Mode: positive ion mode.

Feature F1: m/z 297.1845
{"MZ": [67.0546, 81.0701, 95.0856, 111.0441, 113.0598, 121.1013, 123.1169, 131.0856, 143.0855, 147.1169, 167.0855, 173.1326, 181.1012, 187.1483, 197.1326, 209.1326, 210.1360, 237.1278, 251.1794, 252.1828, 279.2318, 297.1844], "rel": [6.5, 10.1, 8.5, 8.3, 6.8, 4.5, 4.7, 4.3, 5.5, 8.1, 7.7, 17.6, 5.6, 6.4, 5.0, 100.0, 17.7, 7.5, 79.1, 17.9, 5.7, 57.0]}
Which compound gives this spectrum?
Composition C20H25O2+; not identified further. Retention 3.9 min.
Fragment ions: 67.0546 C5H7+; 81.0701 C6H9+; 95.0856 C7H11+; 111.0441 C6H7O2+ loss of C14H18; 113.0598 C6H9O2+ loss of C14H16; 123.1169 C9H15+ loss of C11H10O2; 131.0856 C10H11+ loss of C10H14O2; 143.0855 C11H11+ loss of C9H14O2; 147.1169 C11H15+ loss of C9H10O2; 167.0855 C13H11+ loss of C7H14O2; 173.1326 C13H17+ loss of C7H8O2; 181.1012 C14H13+ loss of C6H12O2; 187.1483 C14H19+ loss of C6H6O2; 197.1326 C15H17+ loss of C5H8O2; 209.1326 C16H17+ loss of C4H8O2; 237.1278 C17H17O+ loss of C3H8O; 251.1794 C19H23+ loss of CH2O2; 297.1844 C20H25O2+ (precursor)

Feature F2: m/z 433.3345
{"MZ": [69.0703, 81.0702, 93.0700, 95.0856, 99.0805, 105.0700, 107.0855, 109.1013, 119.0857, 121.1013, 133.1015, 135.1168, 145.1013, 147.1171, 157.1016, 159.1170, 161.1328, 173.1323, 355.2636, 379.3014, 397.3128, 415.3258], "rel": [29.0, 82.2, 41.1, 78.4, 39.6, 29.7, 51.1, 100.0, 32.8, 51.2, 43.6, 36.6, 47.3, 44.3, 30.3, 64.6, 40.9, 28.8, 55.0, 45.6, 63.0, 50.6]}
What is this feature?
Composition C27H45O4+; not identified further. Likely class: Steroids and steroid derivatives. Retention 3.9 min.
Fragment ions: 69.0703 C5H9+; 81.0702 C6H9+; 93.0700 C7H9+; 95.0856 C7H11+; 99.0805 C6H11O+; 105.0700 C8H9+; 107.0855 C8H11+; 109.1013 C8H13+; 119.0857 C9H11+; 133.1015 C10H13+; 135.1168 C10H15+; 145.1013 C11H13+; 147.1171 C11H15+; 157.1016 C12H13+; 159.1170 C12H15+; 161.1328 C12H17+; 173.1323 C13H17+; 355.2636 C24H35O2+ loss of C3H10O2; 379.3014 C27H39O+ loss of 3 H2O; 397.3128 C27H41O2+ loss of 2 H2O

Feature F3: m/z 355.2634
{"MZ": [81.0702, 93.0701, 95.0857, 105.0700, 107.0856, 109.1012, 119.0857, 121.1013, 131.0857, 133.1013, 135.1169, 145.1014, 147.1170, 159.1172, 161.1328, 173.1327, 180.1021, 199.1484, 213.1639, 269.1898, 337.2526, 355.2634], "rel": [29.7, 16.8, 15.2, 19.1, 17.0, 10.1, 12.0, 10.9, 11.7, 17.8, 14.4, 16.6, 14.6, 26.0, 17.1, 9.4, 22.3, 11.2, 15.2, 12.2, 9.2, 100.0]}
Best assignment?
Composition C24H35O2+; not identified further. Possibly an in-source product of F2. Retention 3.8 min.
Fragment ions: 81.0702 C6H9+; 93.0701 C7H9+; 95.0857 C7H11+; 105.0700 C8H9+; 107.0856 C8H11+; 109.1012 C8H13+; 119.0857 C9H11+; 131.0857 C10H11+; 133.1013 C10H13+; 135.1169 C10H15+; 145.1014 C11H13+; 147.1170 C11H15+; 159.1172 C12H15+ loss of C12H20O2; 161.1328 C12H17+ loss of C12H18O2; 173.1327 C13H17+ loss of C11H18O2; 199.1484 C15H19+ loss of C9H16O2; 213.1639 C16H21+ loss of C8H14O2; 269.1898 C19H25O+ loss of C5H10O; 337.2526 C24H33O+ loss of H2O; 355.2634 C24H35O2+ (precursor)

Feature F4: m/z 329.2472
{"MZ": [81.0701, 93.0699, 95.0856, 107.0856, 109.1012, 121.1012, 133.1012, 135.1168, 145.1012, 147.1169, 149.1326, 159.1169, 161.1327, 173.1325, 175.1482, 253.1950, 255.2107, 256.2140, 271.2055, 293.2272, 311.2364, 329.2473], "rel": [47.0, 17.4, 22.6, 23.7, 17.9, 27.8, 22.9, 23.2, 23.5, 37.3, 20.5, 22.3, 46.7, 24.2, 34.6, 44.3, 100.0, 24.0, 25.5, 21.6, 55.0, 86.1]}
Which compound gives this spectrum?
Composition C22H33O2+; not identified further. Retention 3.9 min.
Fragment ions: 81.0701 C6H9+; 93.0699 C7H9+; 95.0856 C7H11+; 107.0856 C8H11+; 109.1012 C8H13+; 133.1012 C10H13+ loss of C12H20O2; 135.1168 C10H15+ loss of C12H18O2; 145.1012 C11H13+ loss of C11H20O2; 147.1169 C11H15+ loss of C11H18O2; 149.1326 C11H17+ loss of C11H16O2; 159.1169 C12H15+ loss of C10H18O2; 161.1327 C12H17+ loss of C10H16O2; 173.1325 C13H17+ loss of C9H16O2; 175.1482 C13H19+ loss of C9H14O2; 253.1950 C19H25+ loss of C3H8O2; 255.2107 C19H27+ loss of C3H6O2; 271.2055 C19H27O+ loss of C3H6O; 293.2272 C22H29+ loss of 2 H2O; 311.2364 C22H31O+ loss of H2O; 329.2473 C22H33O2+ (precursor)

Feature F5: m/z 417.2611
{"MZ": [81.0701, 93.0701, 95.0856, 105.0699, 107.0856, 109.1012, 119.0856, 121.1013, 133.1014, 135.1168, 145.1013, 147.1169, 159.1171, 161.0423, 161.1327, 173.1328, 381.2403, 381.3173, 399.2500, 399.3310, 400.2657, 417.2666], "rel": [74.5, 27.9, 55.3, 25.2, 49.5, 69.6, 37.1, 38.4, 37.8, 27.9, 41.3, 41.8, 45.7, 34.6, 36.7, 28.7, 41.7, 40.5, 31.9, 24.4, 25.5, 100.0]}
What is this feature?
Formula C25H36O5 ([M+H]+), rings plus double bonds: 8. No structure assigned. Retention 4.0 min.
Fragment ions: 81.0701 C6H9+; 93.0701 C7H9+; 95.0856 C7H11+; 105.0699 C8H9+; 107.0856 C8H11+; 109.1012 C8H13+; 119.0856 C9H11+; 133.1014 C10H13+; 135.1168 C10H15+; 145.1013 C11H13+; 147.1169 C11H15+; 159.1171 C12H15+; 161.1327 C12H17+; 173.1328 C13H17+; 381.2403 C25H33O3+ loss of 2 H2O; 417.2666 C25H37O5+ (precursor)

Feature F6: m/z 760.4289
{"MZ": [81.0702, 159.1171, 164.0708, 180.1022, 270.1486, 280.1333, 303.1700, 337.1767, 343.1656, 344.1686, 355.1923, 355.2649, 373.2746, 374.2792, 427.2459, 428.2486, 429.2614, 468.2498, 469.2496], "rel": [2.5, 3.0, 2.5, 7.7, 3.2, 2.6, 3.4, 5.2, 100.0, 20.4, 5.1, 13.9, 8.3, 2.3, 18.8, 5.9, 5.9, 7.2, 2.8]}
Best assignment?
No annotation. Retention 3.9 min.

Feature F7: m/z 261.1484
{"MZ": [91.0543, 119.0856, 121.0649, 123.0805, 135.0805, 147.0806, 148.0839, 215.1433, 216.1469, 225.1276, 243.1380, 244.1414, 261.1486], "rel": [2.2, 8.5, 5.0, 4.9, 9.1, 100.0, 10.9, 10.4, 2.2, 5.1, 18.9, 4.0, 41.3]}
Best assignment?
Composition C16H21O3+; not identified further. Retention 4.0 min.
Fragment ions: 119.0856 C9H11+ loss of C7H10O3; 121.0649 C8H9O+ loss of C8H12O2; 123.0805 C8H11O+ loss of C8H10O2; 135.0805 C9H11O+ loss of C7H10O2; 147.0806 C10H11O+ loss of C6H10O2; 215.1433 C15H19O+ loss of CH2O2; 225.1276 C16H17O+ loss of 2 H2O; 243.1380 C16H19O2+ loss of H2O; 261.1486 C16H21O3+ (precursor)

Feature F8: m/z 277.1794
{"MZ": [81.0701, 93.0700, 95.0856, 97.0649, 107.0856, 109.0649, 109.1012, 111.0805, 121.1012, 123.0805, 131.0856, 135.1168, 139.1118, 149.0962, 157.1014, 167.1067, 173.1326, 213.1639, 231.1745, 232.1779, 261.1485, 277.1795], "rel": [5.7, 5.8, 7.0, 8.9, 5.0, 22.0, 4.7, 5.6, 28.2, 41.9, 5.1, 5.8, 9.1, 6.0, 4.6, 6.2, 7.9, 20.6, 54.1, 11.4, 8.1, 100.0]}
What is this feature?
Composition C17H25O3+; not identified further. Retention 4.0 min.
Fragment ions: 81.0701 C6H9+ loss of C11H16O3; 93.0700 C7H9+ loss of C10H16O3; 95.0856 C7H11+ loss of C10H14O3; 97.0649 C6H9O+ loss of C11H16O2; 107.0856 C8H11+ loss of C9H14O3; 109.0649 C7H9O+ loss of C10H16O2; 109.1012 C8H13+ loss of C9H12O3; 111.0805 C7H11O+ loss of C10H14O2; 123.0805 C8H11O+ loss of C9H14O2; 131.0856 C10H11+ loss of C7H14O3; 135.1168 C10H15+ loss of C7H10O3; 139.1118 C9H15O+ loss of C8H10O2; 149.0962 C10H13O+ loss of C7H12O2; 157.1014 C12H13+ loss of C5H12O3; 167.1067 C10H15O2+ loss of C7H10O; 173.1326 C13H17+ loss of C4H8O3; 213.1639 C16H21+ loss of CH2O2 + H2O; 231.1745 C16H23O+ loss of CH2O2; 261.1485 C16H21O3+ loss of CH4; 277.1795 C17H25O3+ (precursor)

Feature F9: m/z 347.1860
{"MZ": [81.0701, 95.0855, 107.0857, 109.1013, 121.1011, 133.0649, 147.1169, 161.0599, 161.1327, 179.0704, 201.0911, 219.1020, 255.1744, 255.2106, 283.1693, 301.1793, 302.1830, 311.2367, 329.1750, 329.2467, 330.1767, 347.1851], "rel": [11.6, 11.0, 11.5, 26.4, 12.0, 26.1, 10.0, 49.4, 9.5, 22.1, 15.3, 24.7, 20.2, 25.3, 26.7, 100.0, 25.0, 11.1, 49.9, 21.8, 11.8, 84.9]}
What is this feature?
Composition C20H27O5+; not identified further. Retention 3.9 min.
Fragment ions: 81.0701 C6H9+; 95.0855 C7H11+; 107.0857 C8H11+; 109.1013 C8H13+; 133.0649 C9H9O+; 147.1169 C11H15+; 161.0599 C10H9O2+ loss of C10H18O3; 161.1327 C12H17+ loss of C8H10O5; 179.0704 C10H11O3+ loss of C10H16O2; 201.0911 C13H13O2+ loss of C7H14O3; 219.1020 C13H15O3+ loss of C7H12O2; 255.1744 C18H23O+ loss of C2H4O4; 283.1693 C19H23O2+ loss of CH2O2 + H2O; 301.1793 C19H25O3+ loss of CH2O2; 329.1750 C20H25O4+ loss of H2O; 347.1851 C20H27O5+ (precursor)

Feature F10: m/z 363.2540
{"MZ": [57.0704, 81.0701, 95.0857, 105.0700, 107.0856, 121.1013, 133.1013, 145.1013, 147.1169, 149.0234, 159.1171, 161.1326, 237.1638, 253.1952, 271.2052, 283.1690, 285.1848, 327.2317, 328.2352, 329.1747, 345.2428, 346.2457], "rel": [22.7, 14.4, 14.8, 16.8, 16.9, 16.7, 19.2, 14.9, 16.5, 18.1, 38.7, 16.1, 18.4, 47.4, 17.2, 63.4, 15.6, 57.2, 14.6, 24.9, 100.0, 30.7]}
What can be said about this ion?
Composition C22H35O4+; not identified further. Retention 4.0 min.
Fragment ions: 57.0704 C4H9+; 81.0701 C6H9+; 95.0857 C7H11+; 105.0700 C8H9+; 107.0856 C8H11+; 133.1013 C10H13+; 145.1013 C11H13+; 147.1169 C11H15+; 149.0234 C8H5O3+; 159.1171 C12H15+; 161.1326 C12H17+; 253.1952 C19H25+ loss of C3H10O4; 271.2052 C19H27O+ loss of C3H8O3; 283.1690 C19H23O2+ loss of C3H12O2; 285.1848 C19H25O2+ loss of C3H10O2; 327.2317 C22H31O2+ loss of 2 H2O; 345.2428 C22H33O3+ loss of H2O

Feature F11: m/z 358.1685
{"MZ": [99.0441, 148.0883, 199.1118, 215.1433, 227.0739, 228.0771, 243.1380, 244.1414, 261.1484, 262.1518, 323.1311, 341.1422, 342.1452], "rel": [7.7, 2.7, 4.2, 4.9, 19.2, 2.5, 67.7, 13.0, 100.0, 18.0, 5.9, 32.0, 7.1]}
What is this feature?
Ion C17H28NO5S+, likely [M+NH4]+ of C17H24O5S; structure open. Retention 3.8 min.
Fragment ions: 99.0441 C5H7O2+; 199.1118 C14H15O+ loss of C3H13NO4S; 215.1433 C15H19O+ loss of C2H9NO4S; 227.0739 C11H15O3S+ loss of C6H13NO2; 243.1380 C16H19O2+ loss of CH9NO3S; 261.1484 C16H21O3+ loss of CH7NO2S; 323.1311 C17H23O4S+ loss of H2O + NH3; 341.1422 C17H25O5S+ loss of NH3

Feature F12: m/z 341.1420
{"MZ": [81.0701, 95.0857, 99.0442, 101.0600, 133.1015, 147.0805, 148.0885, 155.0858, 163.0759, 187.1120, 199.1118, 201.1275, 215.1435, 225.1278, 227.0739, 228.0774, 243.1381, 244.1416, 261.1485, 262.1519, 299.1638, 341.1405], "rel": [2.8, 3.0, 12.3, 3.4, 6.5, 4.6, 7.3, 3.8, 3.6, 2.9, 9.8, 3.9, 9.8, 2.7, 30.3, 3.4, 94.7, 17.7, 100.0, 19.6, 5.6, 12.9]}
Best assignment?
Composition C17H25O5S+; not identified further. This ion alone may not settle the call. Retention 3.9 min.
Fragment ions: 99.0442 C5H7O2+; 133.1015 C10H13+; 147.0805 C10H11O+ loss of C7H14O4S; 199.1118 C14H15O+ loss of C3H10O4S; 215.1435 C15H19O+ loss of C2H6O4S; 227.0739 C11H15O3S+ loss of C6H10O2; 243.1381 C16H19O2+ loss of CH6O3S; 261.1485 C16H21O3+ loss of CH4O2S; 341.1405 C17H25O5S+ (precursor)

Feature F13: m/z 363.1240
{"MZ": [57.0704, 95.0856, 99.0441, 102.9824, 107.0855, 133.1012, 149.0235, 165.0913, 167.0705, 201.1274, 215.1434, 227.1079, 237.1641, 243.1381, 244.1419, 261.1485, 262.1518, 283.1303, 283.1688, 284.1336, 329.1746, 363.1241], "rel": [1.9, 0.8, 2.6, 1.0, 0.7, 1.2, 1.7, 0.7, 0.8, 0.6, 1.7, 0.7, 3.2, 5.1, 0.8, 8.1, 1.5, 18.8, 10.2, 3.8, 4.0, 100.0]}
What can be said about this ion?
Ion C17H24NaO5S+, likely [M+Na]+ of C17H24O5S; structure open. This ion alone may not settle the call. Retention 3.8 min.
Fragment ions: 57.0704 C4H9+; 95.0856 C7H11+; 99.0441 C5H7O2+; 102.9824 CH4NaO2S+; 133.1012 C10H13+; 149.0235 C8H5O3+; 167.0705 C9H11O3+ loss of C8H13NaO2S; 215.1434 C15H19O+ loss of C2H5NaO4S; 261.1485 C16H21O3+ loss of CH3NaO2S; 283.1303 C16H20NaO3+ loss of CH4O2S; 283.1688 C17H24NaO2+ loss of SO3; 363.1241 C17H24NaO5S+ (precursor)

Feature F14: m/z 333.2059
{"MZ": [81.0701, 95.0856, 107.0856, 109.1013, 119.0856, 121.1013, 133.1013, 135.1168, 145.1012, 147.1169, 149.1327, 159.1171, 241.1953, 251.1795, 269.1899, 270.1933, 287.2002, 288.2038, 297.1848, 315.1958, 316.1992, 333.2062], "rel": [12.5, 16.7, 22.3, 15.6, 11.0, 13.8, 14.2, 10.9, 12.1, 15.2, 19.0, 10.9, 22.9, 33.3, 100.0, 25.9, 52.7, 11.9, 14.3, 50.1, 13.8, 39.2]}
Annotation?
Ion C20H29O4+, likely [M+H]+ of C20H28O4; structure open. Retention 3.8 min.
Fragment ions: 81.0701 C6H9+; 95.0856 C7H11+; 107.0856 C8H11+; 109.1013 C8H13+; 119.0856 C9H11+; 133.1013 C10H13+; 135.1168 C10H15+ loss of C10H14O4; 145.1012 C11H13+ loss of C9H16O4; 147.1169 C11H15+ loss of C9H14O4; 149.1327 C11H17+ loss of C9H12O4; 159.1171 C12H15+ loss of C8H14O4; 241.1953 C18H25+ loss of C2H4O4; 251.1795 C19H23+ loss of CH6O4; 269.1899 C19H25O+ loss of CH2O2 + H2O; 287.2002 C19H27O2+ loss of CH2O2; 297.1848 C20H25O2+ loss of 2 H2O; 315.1958 C20H27O3+ loss of H2O; 333.2062 C20H29O4+ (precursor)

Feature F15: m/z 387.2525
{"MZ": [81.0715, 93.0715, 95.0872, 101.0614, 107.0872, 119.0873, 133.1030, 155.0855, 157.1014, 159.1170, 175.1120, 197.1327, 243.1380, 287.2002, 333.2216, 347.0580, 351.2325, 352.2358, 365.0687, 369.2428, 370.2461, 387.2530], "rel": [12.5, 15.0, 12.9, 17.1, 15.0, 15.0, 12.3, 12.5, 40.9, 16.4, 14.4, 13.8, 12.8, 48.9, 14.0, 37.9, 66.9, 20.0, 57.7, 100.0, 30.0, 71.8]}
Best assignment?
Composition C24H35O4+; not identified further. Retention 3.9 min.
Fragment ions: 155.0855 C12H11+; 157.1014 C12H13+; 159.1170 C12H15+; 175.1120 C12H15O+; 197.1327 C15H17+ loss of C9H18O4; 243.1380 C16H19O2+ loss of C8H16O2; 287.2002 C19H27O2+ loss of C5H8O2; 333.2216 C24H29O+ loss of 3 H2O; 351.2325 C24H31O2+ loss of 2 H2O; 369.2428 C24H33O3+ loss of H2O; 387.2530 C24H35O4+ (precursor)

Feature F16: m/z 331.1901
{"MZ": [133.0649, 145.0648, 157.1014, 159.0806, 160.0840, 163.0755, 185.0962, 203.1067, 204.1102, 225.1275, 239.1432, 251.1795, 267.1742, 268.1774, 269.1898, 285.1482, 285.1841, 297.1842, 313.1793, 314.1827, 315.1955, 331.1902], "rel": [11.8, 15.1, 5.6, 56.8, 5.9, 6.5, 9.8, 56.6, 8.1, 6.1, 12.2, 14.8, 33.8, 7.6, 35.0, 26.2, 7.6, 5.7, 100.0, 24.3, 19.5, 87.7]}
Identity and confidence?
Composition C20H27O4+; not identified further. Retention 4.0 min.
Fragment ions: 133.0649 C9H9O+ loss of C11H18O3; 145.0648 C10H9O+ loss of C10H18O3; 157.1014 C12H13+ loss of C8H14O4; 159.0806 C11H11O+ loss of C9H16O3; 163.0755 C10H11O2+ loss of C10H16O2; 185.0962 C13H13O+ loss of C7H14O3; 203.1067 C13H15O2+ loss of C7H12O2; 225.1275 C16H17O+ loss of C4H10O3; 239.1432 C17H19O+ loss of C3H8O3; 251.1795 C19H23+ loss of CH4O4; 267.1742 C19H23O+ loss of CH2O2 + H2O; 269.1898 C19H25O+ loss of CH2O3; 285.1482 C18H21O3+ loss of C2H6O; 285.1841 C19H25O2+ loss of CH2O2; 313.1793 C20H25O3+ loss of H2O; 331.1902 C20H27O4+ (precursor)

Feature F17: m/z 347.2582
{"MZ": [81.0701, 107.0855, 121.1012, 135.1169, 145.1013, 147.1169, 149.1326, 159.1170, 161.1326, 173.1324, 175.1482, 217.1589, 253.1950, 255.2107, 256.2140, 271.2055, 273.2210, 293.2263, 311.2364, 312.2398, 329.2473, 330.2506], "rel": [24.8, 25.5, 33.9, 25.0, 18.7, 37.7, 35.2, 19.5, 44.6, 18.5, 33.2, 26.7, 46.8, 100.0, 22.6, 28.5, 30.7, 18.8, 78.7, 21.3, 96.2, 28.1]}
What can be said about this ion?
Composition C22H35O3+; not identified further. Retention 3.9 min.
Fragment ions: 81.0701 C6H9+; 107.0855 C8H11+; 135.1169 C10H15+; 145.1013 C11H13+; 147.1169 C11H15+; 149.1326 C11H17+ loss of C11H18O3; 159.1170 C12H15+ loss of C10H20O3; 161.1326 C12H17+ loss of C10H18O3; 173.1324 C13H17+ loss of C9H18O3; 175.1482 C13H19+ loss of C9H16O3; 217.1589 C15H21O+ loss of C7H14O2; 253.1950 C19H25+ loss of C3H10O3; 255.2107 C19H27+ loss of C3H8O3; 271.2055 C19H27O+ loss of C3H8O2; 273.2210 C19H29O+ loss of C3H6O2; 293.2263 C22H29+ loss of 3 H2O; 311.2364 C22H31O+ loss of 2 H2O; 329.2473 C22H33O2+ loss of H2O
Candidates, with the chance of each: CC1C(=O)OC2CC3C4CCC5CC(O)CCC5(C)C4CCC3(C)C21 as [M+H]+ (0.13); Dinordeoxycholic acid, CC(C(=O)O)C1CCC2C3CCC4CC(O)CCC4(C)C3CC(O)C12C as [M+H-H2O]+ (0.06); Bis-nor-chenodeoxycholic-acid, CC(C(=O)O)C1CCC2C3C(O)CC4CC(O)CCC4(C)C3CCC12C as [M+H-H2O]+ (0.04); not listed (0.77)

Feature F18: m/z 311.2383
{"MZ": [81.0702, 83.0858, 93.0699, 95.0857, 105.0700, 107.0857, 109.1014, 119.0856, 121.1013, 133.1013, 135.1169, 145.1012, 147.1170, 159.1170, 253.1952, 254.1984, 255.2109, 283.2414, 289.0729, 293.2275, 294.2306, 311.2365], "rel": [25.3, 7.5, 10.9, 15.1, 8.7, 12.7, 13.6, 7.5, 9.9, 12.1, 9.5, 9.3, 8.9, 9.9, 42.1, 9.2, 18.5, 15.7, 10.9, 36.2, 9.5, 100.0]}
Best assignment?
Tentative composition C22H31O+. Retention 4.0 min.
Fragment ions: 81.0702 C6H9+; 83.0858 C6H11+; 93.0699 C7H9+; 95.0857 C7H11+; 105.0700 C8H9+; 107.0857 C8H11+; 109.1014 C8H13+; 119.0856 C9H11+ loss of C13H20O; 133.1013 C10H13+ loss of C12H18O; 135.1169 C10H15+ loss of C12H16O; 145.1012 C11H13+ loss of C11H18O; 147.1170 C11H15+ loss of C11H16O; 159.1170 C12H15+ loss of C10H16O; 253.1952 C19H25+ loss of C3H6O; 255.2109 C19H27+ loss of C3H4O; 283.2414 C21H31+ loss of CO; 293.2275 C22H29+ loss of H2O; 311.2365 C22H31O+ (precursor)

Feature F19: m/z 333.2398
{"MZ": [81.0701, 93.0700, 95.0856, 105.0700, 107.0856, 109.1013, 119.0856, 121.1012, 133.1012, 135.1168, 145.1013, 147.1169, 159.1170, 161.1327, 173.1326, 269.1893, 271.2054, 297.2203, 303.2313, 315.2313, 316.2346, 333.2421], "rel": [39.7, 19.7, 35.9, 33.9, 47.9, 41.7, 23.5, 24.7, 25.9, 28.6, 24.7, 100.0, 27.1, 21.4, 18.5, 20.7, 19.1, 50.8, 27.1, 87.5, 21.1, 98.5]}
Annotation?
Ion C21H33O3+, likely [M+H]+ of C21H32O3; structure open. Retention 3.9 min.
Fragment ions: 81.0701 C6H9+; 93.0700 C7H9+; 95.0856 C7H11+; 105.0700 C8H9+; 107.0856 C8H11+; 109.1013 C8H13+; 119.0856 C9H11+; 133.1012 C10H13+; 135.1168 C10H15+ loss of C11H18O3; 145.1013 C11H13+ loss of C10H20O3; 147.1169 C11H15+ loss of C10H18O3; 159.1170 C12H15+ loss of C9H18O3; 161.1327 C12H17+ loss of C9H16O3; 173.1326 C13H17+ loss of C8H16O3; 269.1893 C19H25O+ loss of C2H8O2; 271.2054 C19H27O+ loss of C2H6O2; 297.2203 C21H29O+ loss of 2 H2O; 303.2313 C20H31O2+ loss of CH2O; 315.2313 C21H31O2+ loss of H2O; 333.2421 C21H33O3+ (precursor)
Candidates for C21H32O3 [M+H]+, with the chance of each: Alfaxalone, CC(=O)C1CCC2C3CCC4CC(O)CCC4(C)C3C(=O)CC12C (0.30); CC(=O)C1=CCC2C3CCC4CC(O)C(O)CC4(C)C3CCC12C (0.13); 21-Hydroxypregnenolone, CC12CCC(O)CC1=CCC1C2CCC2(C)C(C(=O)CO)CCC12 (0.12); CC(=O)C1CCC2C3CC(O)=C4CC(O)CCC4(C)C3CCC12C (0.08); not listed (0.37)

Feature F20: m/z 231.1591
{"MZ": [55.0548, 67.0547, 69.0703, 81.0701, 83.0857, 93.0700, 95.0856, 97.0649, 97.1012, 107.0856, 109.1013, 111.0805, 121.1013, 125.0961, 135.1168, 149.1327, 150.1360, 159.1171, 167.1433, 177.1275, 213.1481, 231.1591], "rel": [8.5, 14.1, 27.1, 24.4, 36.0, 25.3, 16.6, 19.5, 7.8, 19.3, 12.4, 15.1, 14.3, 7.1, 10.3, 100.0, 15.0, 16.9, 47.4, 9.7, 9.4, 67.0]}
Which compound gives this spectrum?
Composition C12H23O4+; not identified further. Retention 4.0 min.
Fragment ions: 55.0548 C4H7+ loss of C8H16O4; 67.0547 C5H7+ loss of C7H16O4; 69.0703 C5H9+ loss of C7H14O4; 81.0701 C6H9+ loss of C6H14O4; 83.0857 C6H11+ loss of C6H12O4; 93.0700 C7H9+ loss of C5H14O4; 95.0856 C7H11+ loss of C5H12O4; 97.0649 C6H9O+ loss of C6H14O3; 97.1012 C7H13+ loss of C5H10O4; 107.0856 C8H11+ loss of C4H12O4; 109.1013 C8H13+ loss of C4H10O4; 111.0805 C7H11O+ loss of C5H12O3; 125.0961 C8H13O+ loss of C4H10O3; 135.1168 C10H15+ loss of C2H8O4; 149.1327 C11H17+ loss of CH6O4; 159.1171 C12H15+ loss of H8O4; 167.1433 C11H19O+ loss of CH2O2 + H2O; 177.1275 C12H17O+ loss of 3 H2O; 213.1481 C12H21O3+ loss of H2O; 231.1591 C12H23O4+ (precursor)

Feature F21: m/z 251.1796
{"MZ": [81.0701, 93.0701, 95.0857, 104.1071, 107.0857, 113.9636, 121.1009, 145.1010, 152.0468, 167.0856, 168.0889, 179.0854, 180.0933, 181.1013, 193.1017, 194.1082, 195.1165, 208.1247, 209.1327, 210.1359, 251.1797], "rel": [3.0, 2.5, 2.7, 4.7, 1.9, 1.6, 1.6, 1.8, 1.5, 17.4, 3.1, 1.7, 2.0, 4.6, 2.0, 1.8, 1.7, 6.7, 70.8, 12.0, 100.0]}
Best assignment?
Composition C19H23+; not identified further. Retention 3.9 min.
Fragment ions: 81.0701 C6H9+ loss of C13H14; 167.0856 C13H11+ loss of C6H12; 181.1013 C14H13+ loss of C5H10; 209.1327 C16H17+ loss of C3H6; 251.1797 C19H23+ (precursor)

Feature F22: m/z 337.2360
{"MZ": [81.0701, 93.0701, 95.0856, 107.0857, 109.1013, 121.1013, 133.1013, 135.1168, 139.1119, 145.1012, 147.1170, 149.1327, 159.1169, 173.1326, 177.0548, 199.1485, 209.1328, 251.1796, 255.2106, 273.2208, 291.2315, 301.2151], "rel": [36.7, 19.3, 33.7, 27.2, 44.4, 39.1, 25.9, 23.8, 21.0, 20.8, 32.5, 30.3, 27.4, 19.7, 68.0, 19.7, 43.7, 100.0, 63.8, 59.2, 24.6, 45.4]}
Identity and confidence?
Ion C20H33O4+, likely [M+H]+ of C20H32O4; structure open. Retention 3.9 min.
Fragment ions: 81.0701 C6H9+; 93.0701 C7H9+; 95.0856 C7H11+; 107.0857 C8H11+; 109.1013 C8H13+; 133.1013 C10H13+; 135.1168 C10H15+; 139.1119 C9H15O+ loss of C11H18O3; 145.1012 C11H13+ loss of C9H20O4; 147.1170 C11H15+ loss of C9H18O4; 149.1327 C11H17+ loss of C9H16O4; 159.1169 C12H15+ loss of C8H18O4; 173.1326 C13H17+ loss of C7H16O4; 177.0548 C10H9O3+ loss of C10H24O; 251.1796 C19H23+ loss of CH10O4; 255.2106 C19H27+ loss of CH6O4; 273.2208 C19H29O+ loss of CH2O2 + H2O; 291.2315 C19H31O2+ loss of CH2O2; 301.2151 C20H29O2+ loss of 2 H2O

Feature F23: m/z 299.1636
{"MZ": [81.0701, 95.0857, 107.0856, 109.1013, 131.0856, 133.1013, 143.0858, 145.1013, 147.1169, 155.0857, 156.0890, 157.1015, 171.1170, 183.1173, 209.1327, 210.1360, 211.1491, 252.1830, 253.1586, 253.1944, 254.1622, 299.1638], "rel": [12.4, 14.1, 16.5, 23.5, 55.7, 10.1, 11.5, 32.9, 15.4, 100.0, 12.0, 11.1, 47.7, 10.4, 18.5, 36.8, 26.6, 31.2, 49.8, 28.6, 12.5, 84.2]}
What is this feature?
Composition C19H23O3+; not identified further. Retention 3.9 min.
Fragment ions: 81.0701 C6H9+; 95.0857 C7H11+; 107.0856 C8H11+ loss of C11H12O3; 109.1013 C8H13+ loss of C11H10O3; 131.0856 C10H11+ loss of C9H12O3; 133.1013 C10H13+ loss of C9H10O3; 143.0858 C11H11+ loss of C8H12O3; 145.1013 C11H13+ loss of C8H10O3; 147.1169 C11H15+ loss of C8H8O3; 155.0857 C12H11+ loss of C7H12O3; 157.1015 C12H13+ loss of C7H10O3; 171.1170 C13H15+ loss of C6H8O3; 183.1173 C14H15+ loss of C5H8O3; 209.1327 C16H17+ loss of C3H6O3; 211.1491 C16H19+ loss of C3H4O3; 253.1586 C18H21O+ loss of CH2O2; 299.1638 C19H23O3+ (precursor)
Candidates for C19H22O3 [M+H]+, with the chance of each: CC(=O)c1ccc2c(c1)C1C(=O)OCC3(C)CCCC2(C)C13 (0.07); CC(C)c1ccc2c(c1)C(=O)CC1C3(C)CCCC21OC3=O (0.04); not listed (0.89)

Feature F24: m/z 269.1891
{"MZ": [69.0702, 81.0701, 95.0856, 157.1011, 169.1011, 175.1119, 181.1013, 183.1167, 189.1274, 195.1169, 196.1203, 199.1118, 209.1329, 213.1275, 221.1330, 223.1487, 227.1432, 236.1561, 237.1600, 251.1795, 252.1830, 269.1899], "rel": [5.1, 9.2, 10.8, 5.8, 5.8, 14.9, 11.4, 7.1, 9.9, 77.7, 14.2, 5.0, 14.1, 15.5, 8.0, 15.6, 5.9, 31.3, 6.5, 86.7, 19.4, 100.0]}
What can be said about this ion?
Composition C19H25O+; not identified further. Retention 4.0 min.
Fragment ions: 69.0702 C5H9+; 81.0701 C6H9+ loss of C13H16O; 95.0856 C7H11+ loss of C12H14O; 157.1011 C12H13+ loss of C7H12O; 169.1011 C13H13+ loss of C6H12O; 175.1119 C12H15O+ loss of C7H10; 181.1013 C14H13+ loss of C5H12O; 183.1167 C14H15+ loss of C5H10O; 189.1274 C13H17O+ loss of C6H8; 195.1169 C15H15+ loss of C4H10O; 199.1118 C14H15O+ loss of C5H10; 209.1329 C16H17+ loss of C3H8O; 213.1275 C15H17O+ loss of C4H8; 221.1330 C17H17+ loss of C2H8O; 223.1487 C17H19+ loss of C2H6O; 227.1432 C16H19O+ loss of C3H6; 236.1561 C18H20+•; 251.1795 C19H23+ loss of H2O; 269.1899 C19H25O+ (precursor)

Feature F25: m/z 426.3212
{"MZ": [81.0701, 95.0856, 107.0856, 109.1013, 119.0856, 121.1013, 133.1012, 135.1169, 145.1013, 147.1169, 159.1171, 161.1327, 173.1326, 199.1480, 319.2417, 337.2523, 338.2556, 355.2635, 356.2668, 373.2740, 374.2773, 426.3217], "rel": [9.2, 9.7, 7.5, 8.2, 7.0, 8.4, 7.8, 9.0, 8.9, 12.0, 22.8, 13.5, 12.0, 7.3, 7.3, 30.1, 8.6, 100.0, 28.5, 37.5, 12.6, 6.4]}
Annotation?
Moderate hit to cholic acid, CC(CCC(=O)O)C1CCC2C3C(O)CC4CC(O)CCC4(C)C3CC(O)C12C; C24H40O5 as [M+NH4]+. The formula is firmer than the structure. Retention 3.9 min.
Fragment ions: 81.0701 C6H9+; 95.0856 C7H11+; 107.0856 C8H11+; 109.1013 C8H13+; 119.0856 C9H11+; 133.1012 C10H13+; 135.1169 C10H15+; 145.1013 C11H13+; 147.1169 C11H15+; 159.1171 C12H15+; 161.1327 C12H17+; 173.1326 C13H17+; 199.1480 C15H19+; 337.2523 C24H33O+ loss of H11NO4; 355.2635 C24H35O2+ loss of H9NO3; 373.2740 C24H37O3+ loss of 2 H2O + NH3; 426.3217 C24H44NO5+ (precursor)

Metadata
Sample origin: Rattus norvegicus
Mass spectrometer: Q Exactive
Sample metadata: material: feces
Study: ONR RatStudy
Repository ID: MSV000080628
